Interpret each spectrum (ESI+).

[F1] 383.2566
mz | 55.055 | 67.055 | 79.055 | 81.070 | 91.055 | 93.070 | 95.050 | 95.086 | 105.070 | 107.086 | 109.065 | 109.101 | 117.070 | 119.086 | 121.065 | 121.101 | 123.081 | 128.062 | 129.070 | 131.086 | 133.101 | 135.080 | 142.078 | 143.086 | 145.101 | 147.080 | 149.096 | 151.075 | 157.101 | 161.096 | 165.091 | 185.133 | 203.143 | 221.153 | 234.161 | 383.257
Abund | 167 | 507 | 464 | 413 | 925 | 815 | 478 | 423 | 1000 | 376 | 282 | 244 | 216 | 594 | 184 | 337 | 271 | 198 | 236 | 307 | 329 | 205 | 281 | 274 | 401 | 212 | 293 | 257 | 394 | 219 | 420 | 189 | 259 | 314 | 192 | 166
ann | C4H7+ | C5H7+ | C6H7+ | C6H9+ | C7H7+ | C7H9+ | C6H7O+ | C7H11+ | C8H9+ | C8H11+ | C7H9O+ | C8H13+ | C9H9+ | C9H11+ | C8H9O+ | C9H13+ | C8H11O+ | C10H8+• | C10H9+ | C10H11+ | C10H13+ | C9H11O+ | C11H10+• | C11H11+ | C11H13+ | C10H11O+ | C10H13O+ | C9H11O2+ | C12H13+ | C11H13O+ | C10H13O2+ | C14H17+ | C14H19O+ | - | - | C25H35O3+ (precursor)
ID: Ion C25H35O3+, likely [M+H]+ of C25H34O3; structure open. Confidence 0.74. Observed at 16.6 min.
Structure candidates for C25H34O3 [M+H]+, most likely first: 0.13 5,6-epoxy-3-hydroxy-5,6-dihydro-12'-apo-beta-caroten-12'-al, CC(C=O)=CC=CC=C(C)C=CC=C(C)C=CC12OC1(C)CC(O)CC2(C)C; 0.04 CC(C=O)=CC=CC=C(C)C=CC=C(C)C=C=C1C(C)(C)CC(O)CC1(C)O; 0.03 CC(C=CC=C(C)C=CC1=C(C)C(=O)C(O)CC1(C)C)=CC=CC=C(C)CO (in silico); 0.80 none of these

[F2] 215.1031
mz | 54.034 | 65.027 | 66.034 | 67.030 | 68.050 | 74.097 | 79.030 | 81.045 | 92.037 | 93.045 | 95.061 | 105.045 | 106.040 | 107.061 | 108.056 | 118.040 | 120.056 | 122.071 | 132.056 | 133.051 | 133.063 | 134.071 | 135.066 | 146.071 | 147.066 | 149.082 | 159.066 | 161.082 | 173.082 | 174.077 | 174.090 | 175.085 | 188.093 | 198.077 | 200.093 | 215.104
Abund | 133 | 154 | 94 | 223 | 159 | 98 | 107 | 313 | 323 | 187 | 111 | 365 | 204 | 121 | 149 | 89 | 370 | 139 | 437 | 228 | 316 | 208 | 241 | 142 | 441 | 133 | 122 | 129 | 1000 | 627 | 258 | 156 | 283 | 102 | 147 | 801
ann | C3H4N+ | C4H3N+• | C4H4N+ | C3H3N2+ | C4H6N+ | - | C4H3N2+ | C4H5N2+ | C5H4N2+• | C5H5N2+ | C5H7N2+ | C6H5N2+ | C5H4N3+ | C6H7N2+ | C5H6N3+ | C6H4N3+ | C6H6N3+ | C6H8N3+ | C7H6N3+ | C6H5N4+ | C7H7N3+• | C7H8N3+ | C6H7N4+ | C8H8N3+ | C7H7N4+ | C7H9N4+ | C8H7N4+ | C8H9N4+ | C9H9N4+ | C8H8N5+ | C9H10N4+• | - | C9H10N5+ | C10H8N5+ | - | C10H11N6+ (precursor)
ID: Ion formula C10H11N6+; adduct and structure open. This ion alone may not settle the call. Confidence 0.92. Observed at 22.8 min.

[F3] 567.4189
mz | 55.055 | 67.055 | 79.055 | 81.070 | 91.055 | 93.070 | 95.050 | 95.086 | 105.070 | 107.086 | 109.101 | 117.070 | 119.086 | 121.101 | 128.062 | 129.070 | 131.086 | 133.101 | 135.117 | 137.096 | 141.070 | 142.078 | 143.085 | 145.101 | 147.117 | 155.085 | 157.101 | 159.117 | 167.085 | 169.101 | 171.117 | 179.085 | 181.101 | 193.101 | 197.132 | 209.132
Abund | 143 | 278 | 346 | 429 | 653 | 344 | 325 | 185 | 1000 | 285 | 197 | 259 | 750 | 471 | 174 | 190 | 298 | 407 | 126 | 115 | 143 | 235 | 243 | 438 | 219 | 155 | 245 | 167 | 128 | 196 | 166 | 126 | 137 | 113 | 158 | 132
ann | C4H7+ | C5H7+ | C6H7+ | C6H9+ | C7H7+ | C7H9+ | C6H7O+ | C7H11+ | C8H9+ | C8H11+ | C8H13+ | C9H9+ | C9H11+ | C9H13+ | C10H8+• | C10H9+ | C10H11+ | C10H13+ | C10H15+ | C9H13O+ | C11H9+ | C11H10+• | C11H11+ | C11H13+ | C11H15+ | C12H11+ | C12H13+ | C12H15+ | C13H11+ | C13H13+ | C13H15+ | C14H11+ | C14H13+ | C15H13+ | C15H17+ | C16H17+
ID: Ion formula probably C40H55O2+. Confidence 0.81. Observed at 22.5 min.

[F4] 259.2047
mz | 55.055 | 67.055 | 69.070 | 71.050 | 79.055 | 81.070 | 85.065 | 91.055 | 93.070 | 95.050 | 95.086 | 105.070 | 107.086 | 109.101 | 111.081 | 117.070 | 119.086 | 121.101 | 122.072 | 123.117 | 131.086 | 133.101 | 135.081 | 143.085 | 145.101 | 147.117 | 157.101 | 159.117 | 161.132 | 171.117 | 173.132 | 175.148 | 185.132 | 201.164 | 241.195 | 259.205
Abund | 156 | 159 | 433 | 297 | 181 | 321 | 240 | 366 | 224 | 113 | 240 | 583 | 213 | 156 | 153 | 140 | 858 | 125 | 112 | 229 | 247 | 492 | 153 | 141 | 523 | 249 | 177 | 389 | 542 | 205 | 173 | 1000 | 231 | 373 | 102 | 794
ann | C4H7+ | C5H7+ | C5H9+ | C4H7O+ | C6H7+ | C6H9+ | C5H9O+ | C7H7+ | C7H9+ | C6H7O+ | C7H11+ | C8H9+ | C8H11+ | C8H13+ | C7H11O+ | C9H9+ | C9H11+ | C9H13+ | - | C9H15+ | C10H11+ | C10H13+ | C9H11O+ | C11H11+ | C11H13+ | C11H15+ | C12H13+ | C12H15+ | C12H17+ | C13H15+ | C13H17+ | C13H19+ | C14H17+ | C15H21+ | C18H25+ | C18H27O+ (precursor)
ID: Ion formula C18H27O+; adduct and structure open. Confidence 1.00. Observed at 18.5 min.

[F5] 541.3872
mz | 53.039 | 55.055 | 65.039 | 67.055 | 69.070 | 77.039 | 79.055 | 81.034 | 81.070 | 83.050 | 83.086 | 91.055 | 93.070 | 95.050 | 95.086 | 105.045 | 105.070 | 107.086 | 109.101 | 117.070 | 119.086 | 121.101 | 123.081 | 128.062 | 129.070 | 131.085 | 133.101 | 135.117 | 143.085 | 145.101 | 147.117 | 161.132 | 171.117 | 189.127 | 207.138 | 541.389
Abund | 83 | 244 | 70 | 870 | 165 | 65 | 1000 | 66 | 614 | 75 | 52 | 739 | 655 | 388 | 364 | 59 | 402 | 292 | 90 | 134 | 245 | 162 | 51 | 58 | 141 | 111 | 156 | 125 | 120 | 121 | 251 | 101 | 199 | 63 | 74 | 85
ann | C4H5+ | C4H7+ | C5H5+ | C5H7+ | C5H9+ | C6H5+ | C6H7+ | C5H5O+ | C6H9+ | C5H7O+ | C6H11+ | C7H7+ | C7H9+ | C6H7O+ | C7H11+ | - | C8H9+ | C8H11+ | C8H13+ | C9H9+ | C9H11+ | C9H13+ | C8H11O+ | - | C10H9+ | C10H11+ | C10H13+ | C10H15+ | C11H11+ | C11H13+ | C11H15+ | C12H17+ | C13H15+ | C13H17O+ | C13H19O2+ | C34H53O5+ (precursor)
ID: Ion formula C34H53O5+; adduct and structure open. Confidence 0.98. Observed at 18.4 min.

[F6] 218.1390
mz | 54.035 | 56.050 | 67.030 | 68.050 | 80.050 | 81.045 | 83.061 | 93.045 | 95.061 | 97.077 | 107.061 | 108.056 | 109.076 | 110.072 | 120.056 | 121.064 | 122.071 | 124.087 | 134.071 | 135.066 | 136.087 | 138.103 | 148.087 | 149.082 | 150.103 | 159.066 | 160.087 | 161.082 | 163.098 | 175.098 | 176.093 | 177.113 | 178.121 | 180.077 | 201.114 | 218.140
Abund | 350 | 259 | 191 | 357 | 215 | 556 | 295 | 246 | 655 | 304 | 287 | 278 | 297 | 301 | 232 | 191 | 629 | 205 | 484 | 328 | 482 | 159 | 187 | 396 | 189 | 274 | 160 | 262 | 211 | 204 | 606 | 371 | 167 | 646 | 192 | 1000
ann | C3H4N+ | C3H6N+ | C3H3N2+ | C4H6N+ | C5H6N+ | C4H5N2+ | C4H7N2+ | C5H5N2+ | C5H7N2+ | C5H9N2+ | C6H7N2+ | C5H6N3+ | C6H9N2+ | C5H8N3+ | C6H6N3+ | C6H7N3+• | C6H8N3+ | C6H10N3+ | C7H8N3+ | C6H7N4+ | C7H10N3+ | C7H12N3+ | C8H10N3+ | C7H9N4+ | C8H12N3+ | C8H7N4+ | C9H10N3+ | C8H9N4+ | C8H11N4+ | C9H11N4+ | C8H10N5+ | - | C9H14N4+• | - | C11H13N4+ | C11H16N5+ (precursor)
ID: Ion formula C11H16N5+; adduct and structure open. This ion alone may not settle the call. Confidence 0.92. Observed at 22.7 min.

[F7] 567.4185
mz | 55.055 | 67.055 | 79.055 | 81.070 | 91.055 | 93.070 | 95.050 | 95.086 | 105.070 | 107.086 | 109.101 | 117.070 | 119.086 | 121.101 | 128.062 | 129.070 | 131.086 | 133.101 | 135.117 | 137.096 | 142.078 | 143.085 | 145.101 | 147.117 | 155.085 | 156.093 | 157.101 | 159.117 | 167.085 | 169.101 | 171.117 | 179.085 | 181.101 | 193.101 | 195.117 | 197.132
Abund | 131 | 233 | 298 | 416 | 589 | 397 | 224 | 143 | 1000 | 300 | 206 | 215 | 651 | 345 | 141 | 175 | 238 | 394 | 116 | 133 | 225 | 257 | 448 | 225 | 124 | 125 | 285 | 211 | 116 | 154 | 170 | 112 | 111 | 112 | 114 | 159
ann | C4H7+ | C5H7+ | C6H7+ | C6H9+ | C7H7+ | C7H9+ | C6H7O+ | C7H11+ | C8H9+ | C8H11+ | C8H13+ | C9H9+ | C9H11+ | C9H13+ | C10H8+• | C10H9+ | C10H11+ | C10H13+ | C10H15+ | C9H13O+ | C11H10+• | C11H11+ | C11H13+ | C11H15+ | C12H11+ | C12H12+• | C12H13+ | C12H15+ | C13H11+ | C13H13+ | C13H15+ | C14H11+ | C14H13+ | C15H13+ | C15H15+ | C15H17+
ID: Ion formula probably C40H55O2+. Confidence 0.81. Observed at 22.9 min.

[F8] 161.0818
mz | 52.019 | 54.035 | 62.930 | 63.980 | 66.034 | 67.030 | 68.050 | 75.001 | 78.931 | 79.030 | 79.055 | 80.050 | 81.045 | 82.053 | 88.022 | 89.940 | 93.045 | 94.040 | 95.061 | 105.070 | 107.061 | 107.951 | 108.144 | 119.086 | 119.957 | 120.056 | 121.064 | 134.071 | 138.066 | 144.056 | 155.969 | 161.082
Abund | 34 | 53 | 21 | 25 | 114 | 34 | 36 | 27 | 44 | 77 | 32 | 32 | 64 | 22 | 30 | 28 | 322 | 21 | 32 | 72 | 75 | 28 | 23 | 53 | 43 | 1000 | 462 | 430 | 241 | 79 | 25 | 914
ann | C3H2N+ | C3H4N+ | - | - | - | - | - | - | - | C4H3N2+ | - | - | C4H5N2+ | - | - | - | C5H5N2+ | - | C5H7N2+ | - | - | - | - | - | - | C6H6N3+ | C6H7N3+• | C7H8N3+ | - | - | - | C8H9N4+ (precursor)
ID: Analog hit: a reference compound | CCc1noc(C2CN=CNC2)n1 | [M+H-H2O]+ | delta -2.0157 | -H2. Ion formula C8H9N4+. The link is tentative. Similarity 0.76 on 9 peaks. Observed at 16.7 min.

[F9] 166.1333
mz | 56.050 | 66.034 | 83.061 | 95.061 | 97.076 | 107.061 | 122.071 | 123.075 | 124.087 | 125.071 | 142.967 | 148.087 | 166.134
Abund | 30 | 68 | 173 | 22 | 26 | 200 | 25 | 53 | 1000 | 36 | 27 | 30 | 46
ann | - | C4H4N+ | C4H7N2+ | - | - | C6H7N2+ | - | - | C6H10N3+ | - | - | - | C9H16N3+ (precursor)
ID: Ion C9H16N3+, likely [M+H]+ of C9H15N3; structure open. Confidence 0.97. Observed at 21.7 min.

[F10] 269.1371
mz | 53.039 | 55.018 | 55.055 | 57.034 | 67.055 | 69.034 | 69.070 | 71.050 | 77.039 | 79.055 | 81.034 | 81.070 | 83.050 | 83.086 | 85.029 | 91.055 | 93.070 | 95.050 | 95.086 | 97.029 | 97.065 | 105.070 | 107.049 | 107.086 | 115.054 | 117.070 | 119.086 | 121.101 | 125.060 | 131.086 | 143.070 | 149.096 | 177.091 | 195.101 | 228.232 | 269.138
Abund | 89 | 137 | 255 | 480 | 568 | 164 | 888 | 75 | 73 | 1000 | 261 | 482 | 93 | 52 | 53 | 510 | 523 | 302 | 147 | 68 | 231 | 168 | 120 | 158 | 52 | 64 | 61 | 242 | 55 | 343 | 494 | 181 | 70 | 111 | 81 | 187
ann | C4H5+ | C3H3O+ | C4H7+ | C3H5O+ | C5H7+ | C4H5O+ | C5H9+ | C4H7O+ | C6H5+ | C6H7+ | C5H5O+ | C6H9+ | C5H7O+ | C6H11+ | C4H5O2+ | C7H7+ | C7H9+ | C6H7O+ | C7H11+ | C5H5O2+ | C6H9O+ | C8H9+ | C7H7O+ | C8H11+ | C9H7+ | C9H9+ | C9H11+ | C9H13+ | C7H9O2+ | C10H11+ | C7H11O3+ | C10H13O+ | C11H13O2+ | C11H15O3+ | - | C14H21O5+ (precursor)
ID: Ion C14H21O5+, likely [M+H]+ of C14H20O5; structure open. Confidence 0.80. Observed at 17.0 min.

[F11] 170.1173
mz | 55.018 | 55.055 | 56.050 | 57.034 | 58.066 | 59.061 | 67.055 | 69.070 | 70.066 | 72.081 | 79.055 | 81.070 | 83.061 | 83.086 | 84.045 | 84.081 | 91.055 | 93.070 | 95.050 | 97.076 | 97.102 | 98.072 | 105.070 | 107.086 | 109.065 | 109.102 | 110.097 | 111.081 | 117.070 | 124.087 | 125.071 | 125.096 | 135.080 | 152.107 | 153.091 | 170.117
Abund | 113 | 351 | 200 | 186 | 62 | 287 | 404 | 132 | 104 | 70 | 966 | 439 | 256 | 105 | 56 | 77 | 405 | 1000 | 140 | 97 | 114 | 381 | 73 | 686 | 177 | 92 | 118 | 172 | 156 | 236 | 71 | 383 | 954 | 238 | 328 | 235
ann | C3H3O+ | C4H7+ | C3H6N+ | C3H5O+ | C3H8N+ | - | C5H7+ | C5H9+ | C4H8N+ | C4H10N+ | C6H7+ | C6H9+ | - | C6H11+ | C4H6NO+ | C5H10N+ | C7H7+ | C7H9+ | C6H7O+ | - | C7H13+ | - | C8H9+ | C8H11+ | C7H9O+ | C8H13+ | C7H12N+ | C7H11O+ | C9H9+ | - | - | C8H13O+ | C9H11O+ | C9H14NO+ | C9H13O2+ | C9H16NO2+ (precursor)
ID: Ion formula C9H16NO2+; adduct and structure open. Confidence 1.00. Observed at 17.2 min.

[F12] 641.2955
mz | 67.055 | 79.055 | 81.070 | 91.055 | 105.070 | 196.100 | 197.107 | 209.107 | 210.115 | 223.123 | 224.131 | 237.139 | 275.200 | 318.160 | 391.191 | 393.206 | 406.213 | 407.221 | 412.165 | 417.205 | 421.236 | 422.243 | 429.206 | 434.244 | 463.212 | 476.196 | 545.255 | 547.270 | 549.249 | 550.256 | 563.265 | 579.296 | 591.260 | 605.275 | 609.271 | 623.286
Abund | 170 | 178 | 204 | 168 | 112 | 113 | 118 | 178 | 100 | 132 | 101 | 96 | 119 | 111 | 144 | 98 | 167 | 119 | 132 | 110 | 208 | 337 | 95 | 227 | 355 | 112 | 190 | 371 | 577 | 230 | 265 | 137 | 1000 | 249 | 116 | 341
ann | C5H7+ | C6H7+ | C6H9+ | C7H7+ | C8H9+ | C13H12N2+• | C13H13N2+ | C14H13N2+ | C14H14N2+• | C15H15N2+ | C15H16N2+• | C16H17N2+ | C16H25N3O+• | C20H20N3O+ | C25H27O4+ | - | C24H28N3O3+ | C24H29N3O3+• | C22H24N2O6+• | C25H27N3O3+• | C25H31N3O3+• | C22H34N2O6+• | - | C26H32N3O3+ | C28H31O6+ | C27H28N2O6+• | - | - | - | C30H36N3O7+ | C34H35N4O4+ | - | C35H35N4O5+ | C36H37N4O5+ | C35H37N4O6+ | C36H39N4O6+
ID: Ion C36H41N4O7+, likely [M+H]+ of C36H40N4O7; structure open. Confidence 0.92. Observed at 16.7 min.

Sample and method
Organism: Arabidopsis thaliana
MS platform: Q Exactive
Study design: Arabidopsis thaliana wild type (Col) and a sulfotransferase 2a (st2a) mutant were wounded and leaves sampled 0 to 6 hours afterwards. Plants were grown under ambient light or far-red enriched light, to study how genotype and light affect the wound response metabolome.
This injection: method: C18 reverse phase, positive ESI, Q Exactive; material: leaves; treatment: wounding; genotype: sulfotransferase 2a mutant; setting: far-red enriched light; extract: methanol-water (1:1); time: 1 h after wounding
Title: Athaliana WT mutant 0-6h positive mode
